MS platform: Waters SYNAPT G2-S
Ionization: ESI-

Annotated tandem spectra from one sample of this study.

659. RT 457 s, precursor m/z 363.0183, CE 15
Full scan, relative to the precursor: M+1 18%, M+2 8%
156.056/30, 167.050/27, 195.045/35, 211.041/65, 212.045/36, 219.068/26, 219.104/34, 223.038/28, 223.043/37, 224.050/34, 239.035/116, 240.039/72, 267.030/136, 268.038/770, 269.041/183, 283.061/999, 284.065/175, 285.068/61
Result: C16H11O8S-; most likely C16H12O8S as [M-H]-. No structure assigned. (p = 0.97).
Annotated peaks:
  211.041 C13H7O3-
  283.061 C16H11O5-

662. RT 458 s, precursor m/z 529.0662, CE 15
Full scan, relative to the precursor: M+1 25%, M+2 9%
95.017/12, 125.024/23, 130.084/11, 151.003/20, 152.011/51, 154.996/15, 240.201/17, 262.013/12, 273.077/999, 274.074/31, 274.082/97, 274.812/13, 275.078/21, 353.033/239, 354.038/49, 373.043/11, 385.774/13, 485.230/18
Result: C21H21O14S-; most likely C21H22O14S as [M-H]-. No structure assigned. (p = 0.97).
Annotated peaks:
  273.077 C15H13O5-
  353.033 C15H13O8S-

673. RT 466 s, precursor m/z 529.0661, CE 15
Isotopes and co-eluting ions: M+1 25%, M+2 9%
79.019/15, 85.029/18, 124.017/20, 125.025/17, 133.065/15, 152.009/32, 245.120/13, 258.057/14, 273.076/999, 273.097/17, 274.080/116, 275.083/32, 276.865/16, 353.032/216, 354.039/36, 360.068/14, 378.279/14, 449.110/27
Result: C21H21O14S-; most likely C21H22O14S as [M-H]-. No structure assigned. (p = 0.97)

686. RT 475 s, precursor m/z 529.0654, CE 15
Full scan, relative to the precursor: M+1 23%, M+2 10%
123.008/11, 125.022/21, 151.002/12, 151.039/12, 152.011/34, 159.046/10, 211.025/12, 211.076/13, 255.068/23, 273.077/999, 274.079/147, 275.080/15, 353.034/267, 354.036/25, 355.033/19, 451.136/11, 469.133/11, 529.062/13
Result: C21H21O14S-; most likely C21H22O14S as [M-H]-. No structure assigned. (p = 0.98).
Annotated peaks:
  353.034 C15H13O8S-
  529.062 precursor

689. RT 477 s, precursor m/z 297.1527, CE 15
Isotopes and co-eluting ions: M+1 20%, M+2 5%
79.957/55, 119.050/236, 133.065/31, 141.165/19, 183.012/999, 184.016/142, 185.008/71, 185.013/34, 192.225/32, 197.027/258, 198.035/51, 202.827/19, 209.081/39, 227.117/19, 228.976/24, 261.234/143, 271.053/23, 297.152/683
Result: C16H25O3S-; most likely C16H26O3S as [M-H]-. No structure assigned. Likely class: Benzene and substituted derivatives. (p = 0.94).
Candidates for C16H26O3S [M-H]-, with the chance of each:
  13% 4-decan-3-ylbenzenesulfonic acid, CCCCCCCC(CC)c1ccc(S(=O)(=O)O)cc1
  13% 4-decan-5-ylbenzenesulfonic acid, CCCCCC(CCCC)c1ccc(S(=O)(=O)O)cc1
  10% C10-LAS, CCCCCCC(CCC)c1ccc(S(=O)(=O)O)cc1
  9% 4-decan-2-ylbenzenesulfonic acid, CCCCCCCCC(C)c1ccc(S(=O)(=O)O)cc1
  55% none of these
Annotated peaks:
  119.050 C8H7O-
  183.012 C8H7O3S-
  197.027 C9H9O3S-
  297.152 precursor

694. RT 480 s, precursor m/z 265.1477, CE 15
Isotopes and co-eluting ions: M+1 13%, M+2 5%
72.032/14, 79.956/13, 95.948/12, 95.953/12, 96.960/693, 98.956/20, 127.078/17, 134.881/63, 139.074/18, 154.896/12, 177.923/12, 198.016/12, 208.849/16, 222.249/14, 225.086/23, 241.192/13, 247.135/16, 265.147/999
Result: C12H25O4S-; most likely C12H26O4S as [M-H]-. No structure assigned. (p = 0.95).
Candidates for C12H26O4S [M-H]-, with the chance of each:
  24% Dodecyl sulfate, CCCCCCCCCCCCOS(=O)(=O)O
  6% 10-methylundecyl hydrogen sulfate, CC(C)CCCCCCCCCOS(=O)(=O)O
  5% dodecan-5-yl hydrogen sulfate, CCCCCCCC(CCCC)OS(=O)(=O)O
  5% 2-butyloctyl hydrogen sulfate, CCCCCCC(CCCC)COS(=O)(=O)O
  5% 7-methylundecyl hydrogen sulfate, CCCCC(C)CCCCCCOS(=O)(=O)O
  55% none of these
Annotated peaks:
  96.960 HO4S-
  265.147 precursor

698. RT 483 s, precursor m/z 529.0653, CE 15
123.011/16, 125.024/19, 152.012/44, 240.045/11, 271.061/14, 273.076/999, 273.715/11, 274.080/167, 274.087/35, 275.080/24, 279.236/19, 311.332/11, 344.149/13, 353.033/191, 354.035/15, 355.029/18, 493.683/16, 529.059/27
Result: C21H21O14S-; most likely C21H22O14S as [M-H]-. No structure assigned. (p = 0.98).
Annotated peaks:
  353.033 C15H13O8S-

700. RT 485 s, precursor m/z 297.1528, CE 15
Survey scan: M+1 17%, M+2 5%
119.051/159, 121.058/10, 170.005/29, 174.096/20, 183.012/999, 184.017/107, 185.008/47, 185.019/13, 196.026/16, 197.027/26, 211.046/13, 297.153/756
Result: C16H25O3S-; most likely C16H26O3S as [M-H]-. No structure assigned. Likely class: Benzene and substituted derivatives. (p = 0.98).
Candidates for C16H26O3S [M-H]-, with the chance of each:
  18% 4-decan-3-ylbenzenesulfonic acid, CCCCCCCC(CC)c1ccc(S(=O)(=O)O)cc1
  7% 4-decan-2-ylbenzenesulfonic acid, CCCCCCCCC(C)c1ccc(S(=O)(=O)O)cc1
  5% 4-decylbenzenesulfonic acid, CCCCCCCCCCc1ccc(S(=O)(=O)O)cc1
  4% 4-decan-5-ylbenzenesulfonic acid, CCCCCC(CCCC)c1ccc(S(=O)(=O)O)cc1
  4% C10-LAS, CCCCCCC(CCC)c1ccc(S(=O)(=O)O)cc1
  62% none of these
Annotated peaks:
  119.051 C8H7O-
  183.012 C8H7O3S-
  297.153 precursor

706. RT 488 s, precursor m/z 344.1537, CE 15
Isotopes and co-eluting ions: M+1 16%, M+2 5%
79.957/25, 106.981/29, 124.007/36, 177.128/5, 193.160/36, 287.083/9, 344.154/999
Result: C16H26NO5S-; most likely C16H27NO5S as [M-H]-. No structure assigned. (p = 0.98).
Annotated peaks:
  106.981 C2H3O3S-
  124.007 C2H6NO3S-
  177.128 C12H17O-
  193.160 C13H21O-
  344.154 precursor

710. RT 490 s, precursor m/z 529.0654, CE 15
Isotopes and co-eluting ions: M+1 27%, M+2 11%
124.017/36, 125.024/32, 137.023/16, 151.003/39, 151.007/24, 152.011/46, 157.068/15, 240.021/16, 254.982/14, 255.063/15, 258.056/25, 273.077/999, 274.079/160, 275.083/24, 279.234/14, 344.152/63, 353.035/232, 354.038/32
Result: C21H21O14S-; most likely C21H22O14S as [M-H]-. No structure assigned. (p = 0.96).
Annotated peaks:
  353.035 C15H13O8S-

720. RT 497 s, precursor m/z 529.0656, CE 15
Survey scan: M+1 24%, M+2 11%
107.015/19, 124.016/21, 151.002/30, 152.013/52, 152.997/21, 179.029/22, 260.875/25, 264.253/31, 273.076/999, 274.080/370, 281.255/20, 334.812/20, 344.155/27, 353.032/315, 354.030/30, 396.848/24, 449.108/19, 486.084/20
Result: C21H21O14S-; most likely C21H22O14S as [M-H]-. No structure assigned. (p = 0.96)

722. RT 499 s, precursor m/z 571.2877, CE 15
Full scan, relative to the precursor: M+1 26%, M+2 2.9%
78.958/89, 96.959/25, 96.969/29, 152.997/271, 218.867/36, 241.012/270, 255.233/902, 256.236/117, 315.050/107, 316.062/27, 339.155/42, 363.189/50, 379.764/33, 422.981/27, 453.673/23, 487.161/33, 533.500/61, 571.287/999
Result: Lipid: LPI 16:0 (C25H49O12P, [M-H]-).
Annotated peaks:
  78.958 O3P-
  152.997 C3H6O5P-
  241.012 C6H10O8P-
  255.233 C16H31O2-
  315.050 C9H16O10P-
  571.287 precursor

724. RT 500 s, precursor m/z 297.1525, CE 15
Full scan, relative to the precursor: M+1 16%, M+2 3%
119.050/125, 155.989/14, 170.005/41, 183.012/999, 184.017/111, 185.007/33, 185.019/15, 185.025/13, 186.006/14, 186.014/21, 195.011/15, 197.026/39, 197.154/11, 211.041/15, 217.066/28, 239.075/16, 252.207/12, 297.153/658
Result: C16H25O3S-; most likely C16H26O3S as [M-H]-. No structure assigned. Likely class: Benzene and substituted derivatives. (p = 0.98).
Candidates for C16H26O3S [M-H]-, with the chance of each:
  18% 4-decan-3-ylbenzenesulfonic acid, CCCCCCCC(CC)c1ccc(S(=O)(=O)O)cc1
  7% 4-decan-2-ylbenzenesulfonic acid, CCCCCCCCC(C)c1ccc(S(=O)(=O)O)cc1
  5% 4-decylbenzenesulfonic acid, CCCCCCCCCCc1ccc(S(=O)(=O)O)cc1
  4% 4-decan-5-ylbenzenesulfonic acid, CCCCCC(CCCC)c1ccc(S(=O)(=O)O)cc1
  4% C10-LAS, CCCCCCC(CCC)c1ccc(S(=O)(=O)O)cc1
  62% none of these
Annotated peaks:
  119.050 C8H7O-
  183.012 C8H7O3S-
  297.153 precursor

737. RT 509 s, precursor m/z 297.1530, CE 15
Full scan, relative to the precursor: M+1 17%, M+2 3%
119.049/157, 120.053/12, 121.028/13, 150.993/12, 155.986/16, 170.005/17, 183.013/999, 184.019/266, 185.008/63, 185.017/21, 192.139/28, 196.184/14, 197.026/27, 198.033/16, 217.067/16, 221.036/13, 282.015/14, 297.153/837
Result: C16H25O3S-; most likely C16H26O3S as [M-H]-. No structure assigned. Likely class: Benzene and substituted derivatives. (p = 0.97).
Candidates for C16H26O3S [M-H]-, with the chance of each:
  18% 4-decan-3-ylbenzenesulfonic acid, CCCCCCCC(CC)c1ccc(S(=O)(=O)O)cc1
  7% 4-decan-2-ylbenzenesulfonic acid, CCCCCCCCC(C)c1ccc(S(=O)(=O)O)cc1
  5% 4-decylbenzenesulfonic acid, CCCCCCCCCCc1ccc(S(=O)(=O)O)cc1
  4% 4-decan-5-ylbenzenesulfonic acid, CCCCCC(CCCC)c1ccc(S(=O)(=O)O)cc1
  4% C10-LAS, CCCCCCC(CCC)c1ccc(S(=O)(=O)O)cc1
  62% none of these
Annotated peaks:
  119.049 C8H7O-
  183.013 C8H7O3S-
  297.153 precursor

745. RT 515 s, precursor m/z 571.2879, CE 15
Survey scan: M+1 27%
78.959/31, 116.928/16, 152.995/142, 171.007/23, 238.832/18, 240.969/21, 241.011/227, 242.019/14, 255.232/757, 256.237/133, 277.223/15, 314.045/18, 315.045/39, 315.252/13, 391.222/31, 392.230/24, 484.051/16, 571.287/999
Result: Fragments are those of a lysophosphatidylinositol. Mass fits LPI 16:0, C25H49O12P, as [M-H]-. The spectrum gives chain length, not branching or attachment site.
Annotated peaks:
  78.959 O3P-
  152.995 C3H6O5P-
  241.011 C6H10O8P-
  255.232 C16H31O2-
  391.222 C19H36O6P-
  571.287 precursor

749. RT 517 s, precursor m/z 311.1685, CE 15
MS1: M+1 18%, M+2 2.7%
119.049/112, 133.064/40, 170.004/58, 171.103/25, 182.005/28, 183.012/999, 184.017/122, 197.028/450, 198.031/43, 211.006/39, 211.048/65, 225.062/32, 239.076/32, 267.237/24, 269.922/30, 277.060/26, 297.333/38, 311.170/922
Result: C17H27O3S-; most likely C17H28O3S as [M-H]-. No structure assigned. Likely class: Benzene and substituted derivatives. (p = 0.94).
Candidates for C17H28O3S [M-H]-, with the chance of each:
  13% 4-undecan-3-ylbenzenesulfonic acid, CCCCCCCCC(CC)c1ccc(S(=O)(=O)O)cc1
  11% 4-undecan-6-ylbenzenesulfonic acid, CCCCCC(CCCCC)c1ccc(S(=O)(=O)O)cc1
  7% C11-LAS, CCCCCCC(CCCC)c1ccc(S(=O)(=O)O)cc1
  7% 4-undecan-2-ylbenzenesulfonic acid, CCCCCCCCCC(C)c1ccc(S(=O)(=O)O)cc1
  62% none of these
Annotated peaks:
  119.049 C8H7O-
  133.064 C9H9O-
  183.012 C8H7O3S-
  197.028 C9H9O3S-
  311.170 precursor

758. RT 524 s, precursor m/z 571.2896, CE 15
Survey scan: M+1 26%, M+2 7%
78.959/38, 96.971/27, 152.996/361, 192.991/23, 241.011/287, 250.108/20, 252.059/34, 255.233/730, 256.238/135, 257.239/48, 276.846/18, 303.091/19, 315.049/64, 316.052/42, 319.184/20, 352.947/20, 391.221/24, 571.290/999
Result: Level 3: LPI 16:0 | C25H49O12P | [M-H]-.
Annotated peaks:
  78.959 O3P-
  152.996 C3H6O5P-
  241.011 C6H10O8P-
  255.233 C16H31O2-
  315.049 C9H16O10P-
  571.290 precursor

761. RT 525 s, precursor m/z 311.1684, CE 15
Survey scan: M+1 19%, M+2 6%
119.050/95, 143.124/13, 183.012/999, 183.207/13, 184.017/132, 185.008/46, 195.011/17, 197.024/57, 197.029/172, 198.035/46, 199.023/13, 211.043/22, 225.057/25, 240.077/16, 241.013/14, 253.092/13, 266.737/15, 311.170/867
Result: C17H27O3S-; most likely C17H28O3S as [M-H]-. No structure assigned. Likely class: Benzene and substituted derivatives. (p = 0.97).
Candidates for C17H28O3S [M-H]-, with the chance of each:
  13% 4-undecan-3-ylbenzenesulfonic acid, CCCCCCCCC(CC)c1ccc(S(=O)(=O)O)cc1
  11% 4-undecan-6-ylbenzenesulfonic acid, CCCCCC(CCCCC)c1ccc(S(=O)(=O)O)cc1
  7% C11-LAS, CCCCCCC(CCCC)c1ccc(S(=O)(=O)O)cc1
  7% 4-undecan-2-ylbenzenesulfonic acid, CCCCCCCCCC(C)c1ccc(S(=O)(=O)O)cc1
  62% none of these
Annotated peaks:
  119.050 C8H7O-
  183.012 C8H7O3S-
  197.029 C9H9O3S-
  311.170 precursor

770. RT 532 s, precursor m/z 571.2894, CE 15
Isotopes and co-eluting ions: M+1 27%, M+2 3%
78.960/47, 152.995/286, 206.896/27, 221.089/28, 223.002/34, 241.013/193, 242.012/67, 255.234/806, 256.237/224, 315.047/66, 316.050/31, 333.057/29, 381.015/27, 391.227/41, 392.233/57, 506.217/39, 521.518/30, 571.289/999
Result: Level 3: LPI 16:0 | C25H49O12P | [M-H]-. The spectrum gives chain length, not branching or attachment site.
Annotated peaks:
  78.960 O3P-
  152.995 C3H6O5P-
  223.002 C6H8O7P-
  255.234 C16H31O2-
  315.047 C9H16O10P-
  391.227 C19H36O6P-
  571.289 precursor

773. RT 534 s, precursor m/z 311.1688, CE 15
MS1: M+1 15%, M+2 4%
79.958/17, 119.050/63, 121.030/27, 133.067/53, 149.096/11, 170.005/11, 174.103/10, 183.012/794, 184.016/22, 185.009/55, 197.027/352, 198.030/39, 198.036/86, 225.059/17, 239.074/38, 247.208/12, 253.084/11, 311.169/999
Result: C17H27O3S-; most likely C17H28O3S as [M-H]-. No structure assigned. Likely class: Benzene and substituted derivatives. (p = 0.95).
Candidates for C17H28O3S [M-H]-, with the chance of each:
  13% 4-undecan-3-ylbenzenesulfonic acid, CCCCCCCCC(CC)c1ccc(S(=O)(=O)O)cc1
  11% 4-undecan-6-ylbenzenesulfonic acid, CCCCCC(CCCCC)c1ccc(S(=O)(=O)O)cc1
  7% C11-LAS, CCCCCCC(CCCC)c1ccc(S(=O)(=O)O)cc1
  7% 4-undecan-2-ylbenzenesulfonic acid, CCCCCCCCCC(C)c1ccc(S(=O)(=O)O)cc1
  62% none of these
Annotated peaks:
  119.050 C8H7O-
  133.067 C9H9O-
  183.012 C8H7O3S-
  197.027 C9H9O3S-
  239.074 C12H15O3S-
  311.169 precursor

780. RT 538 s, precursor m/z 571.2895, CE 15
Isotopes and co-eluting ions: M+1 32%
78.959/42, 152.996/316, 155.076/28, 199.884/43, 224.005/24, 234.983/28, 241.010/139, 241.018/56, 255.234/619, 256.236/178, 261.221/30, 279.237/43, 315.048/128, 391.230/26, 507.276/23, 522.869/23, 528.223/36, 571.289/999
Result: Fragments are those of a lysophosphatidylinositol. Mass fits LPI 16:0, C25H49O12P, as [M-H]-.
Annotated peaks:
  78.959 O3P-
  152.996 C3H6O5P-
  241.010 C6H10O8P-
  255.234 C16H31O2-
  261.221 C18H29O-
  315.048 C9H16O10P-
  571.289 precursor

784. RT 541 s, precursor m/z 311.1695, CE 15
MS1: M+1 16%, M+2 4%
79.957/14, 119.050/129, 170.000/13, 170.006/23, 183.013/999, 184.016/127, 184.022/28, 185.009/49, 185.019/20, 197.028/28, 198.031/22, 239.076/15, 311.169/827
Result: C17H27O3S-; most likely C17H28O3S as [M-H]-. No structure assigned. (p = 0.99).
Candidates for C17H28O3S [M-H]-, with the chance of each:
  13% 4-undecan-3-ylbenzenesulfonic acid, CCCCCCCCC(CC)c1ccc(S(=O)(=O)O)cc1
  11% 4-undecan-6-ylbenzenesulfonic acid, CCCCCC(CCCCC)c1ccc(S(=O)(=O)O)cc1
  7% C11-LAS, CCCCCCC(CCCC)c1ccc(S(=O)(=O)O)cc1
  7% 4-undecan-2-ylbenzenesulfonic acid, CCCCCCCCCC(C)c1ccc(S(=O)(=O)O)cc1
  62% none of these
Annotated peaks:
  119.050 C8H7O-
  183.013 C8H7O3S-
  311.169 precursor

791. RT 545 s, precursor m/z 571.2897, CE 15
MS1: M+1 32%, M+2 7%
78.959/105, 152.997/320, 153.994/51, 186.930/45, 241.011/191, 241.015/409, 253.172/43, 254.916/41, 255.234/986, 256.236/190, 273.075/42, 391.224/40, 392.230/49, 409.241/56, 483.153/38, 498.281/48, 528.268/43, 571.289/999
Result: Level 3: LPI 16:0 | C25H49O12P | [M-H]-.
Annotated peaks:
  78.959 O3P-
  152.997 C3H6O5P-
  186.930 CO9P-
  241.011 C6H10O8P-
  255.234 C16H31O2-
  391.224 C19H36O6P-
  409.241 C19H37O9-
  571.289 precursor

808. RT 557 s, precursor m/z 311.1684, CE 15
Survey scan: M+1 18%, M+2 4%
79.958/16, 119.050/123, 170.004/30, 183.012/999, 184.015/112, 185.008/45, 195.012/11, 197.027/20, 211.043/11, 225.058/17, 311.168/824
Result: Composition C17H27O3S-; not identified further. Likely class: Benzene and substituted derivatives. (p = 1.00).
Annotated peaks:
  119.050 C8H7O-
  183.012 C8H7O3S-
  311.168 precursor

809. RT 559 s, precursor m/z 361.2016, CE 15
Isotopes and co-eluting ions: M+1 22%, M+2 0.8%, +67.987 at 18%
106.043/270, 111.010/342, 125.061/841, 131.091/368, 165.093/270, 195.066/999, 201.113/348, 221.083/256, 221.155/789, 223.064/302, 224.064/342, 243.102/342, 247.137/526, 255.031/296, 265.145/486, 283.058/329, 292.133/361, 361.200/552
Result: C21H29O5-; most likely C21H30O5 as [M-H]-. No structure assigned. (p = 0.94).
Candidates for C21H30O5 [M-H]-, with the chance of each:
  30% Isohumulone, CC(C)=CCC(=O)C1(O)C(O)=C(C(=O)CC(C)C)C(=O)C1CC=C(C)C
  17% CCC(C)C(=O)C1=C(O)C(O)(C(=O)CC=C(C)C)C(CC=C(C)C)C1=O
  53% none of these
Annotated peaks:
  111.010 C5H3O3-
  125.061 C7H9O2-
  165.093 C10H13O2-
  195.066 C10H11O4-
  201.113 C10H17O4-
  221.083 C12H13O4-
  221.155 C14H21O2-
  243.102 C15H15O3-
  265.145 C15H21O4-
  361.200 precursor

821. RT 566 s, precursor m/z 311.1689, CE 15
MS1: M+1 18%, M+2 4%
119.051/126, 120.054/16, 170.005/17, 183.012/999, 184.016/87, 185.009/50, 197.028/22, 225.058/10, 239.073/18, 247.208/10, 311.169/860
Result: Composition C17H27O3S-; not identified further. Likely class: Benzene and substituted derivatives. (p = 1.00).
Annotated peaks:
  119.051 C8H7O-
  183.012 C8H7O3S-
  311.169 precursor

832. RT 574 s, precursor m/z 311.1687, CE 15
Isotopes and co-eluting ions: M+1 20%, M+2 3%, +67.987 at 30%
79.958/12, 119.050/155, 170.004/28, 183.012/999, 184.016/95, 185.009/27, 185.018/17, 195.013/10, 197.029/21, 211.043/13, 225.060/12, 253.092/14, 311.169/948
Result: C17H27O3S-; most likely C17H28O3S as [M-H]-. No structure assigned. Likely class: Benzene and substituted derivatives. (p = 0.99).
Candidates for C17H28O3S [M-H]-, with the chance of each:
  13% 4-undecan-3-ylbenzenesulfonic acid, CCCCCCCCC(CC)c1ccc(S(=O)(=O)O)cc1
  11% 4-undecan-6-ylbenzenesulfonic acid, CCCCCC(CCCCC)c1ccc(S(=O)(=O)O)cc1
  7% C11-LAS, CCCCCCC(CCCC)c1ccc(S(=O)(=O)O)cc1
  7% 4-undecan-2-ylbenzenesulfonic acid, CCCCCCCCCC(C)c1ccc(S(=O)(=O)O)cc1
  62% none of these
Annotated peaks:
  119.050 C8H7O-
  183.012 C8H7O3S-
  311.169 precursor

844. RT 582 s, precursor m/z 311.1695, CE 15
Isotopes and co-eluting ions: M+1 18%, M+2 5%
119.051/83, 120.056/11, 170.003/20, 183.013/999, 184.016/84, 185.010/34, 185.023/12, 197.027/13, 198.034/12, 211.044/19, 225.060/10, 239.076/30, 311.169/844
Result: C17H27O3S-; most likely C17H28O3S as [M-H]-. No structure assigned. (p = 0.99).
Candidates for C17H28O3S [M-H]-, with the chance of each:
  13% 4-undecan-3-ylbenzenesulfonic acid, CCCCCCCCC(CC)c1ccc(S(=O)(=O)O)cc1
  11% 4-undecan-6-ylbenzenesulfonic acid, CCCCCC(CCCCC)c1ccc(S(=O)(=O)O)cc1
  7% C11-LAS, CCCCCCC(CCCC)c1ccc(S(=O)(=O)O)cc1
  7% 4-undecan-2-ylbenzenesulfonic acid, CCCCCCCCCC(C)c1ccc(S(=O)(=O)O)cc1
  62% none of these
Annotated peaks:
  119.051 C8H7O-
  183.013 C8H7O3S-
  311.169 precursor

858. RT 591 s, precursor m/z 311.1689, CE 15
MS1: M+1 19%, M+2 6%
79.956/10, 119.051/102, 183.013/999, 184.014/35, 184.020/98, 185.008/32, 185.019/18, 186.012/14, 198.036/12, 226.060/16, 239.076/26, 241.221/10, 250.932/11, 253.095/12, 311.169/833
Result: C17H27O3S-; most likely C17H28O3S as [M-H]-. No structure assigned. Likely class: Benzene and substituted derivatives. (p = 0.98).
Candidates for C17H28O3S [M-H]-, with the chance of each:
  13% 4-undecan-3-ylbenzenesulfonic acid, CCCCCCCCC(CC)c1ccc(S(=O)(=O)O)cc1
  11% 4-undecan-6-ylbenzenesulfonic acid, CCCCCC(CCCCC)c1ccc(S(=O)(=O)O)cc1
  7% C11-LAS, CCCCCCC(CCCC)c1ccc(S(=O)(=O)O)cc1
  7% 4-undecan-2-ylbenzenesulfonic acid, CCCCCCCCCC(C)c1ccc(S(=O)(=O)O)cc1
  62% none of these
Annotated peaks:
  119.051 C8H7O-
  183.013 C8H7O3S-
  311.169 precursor
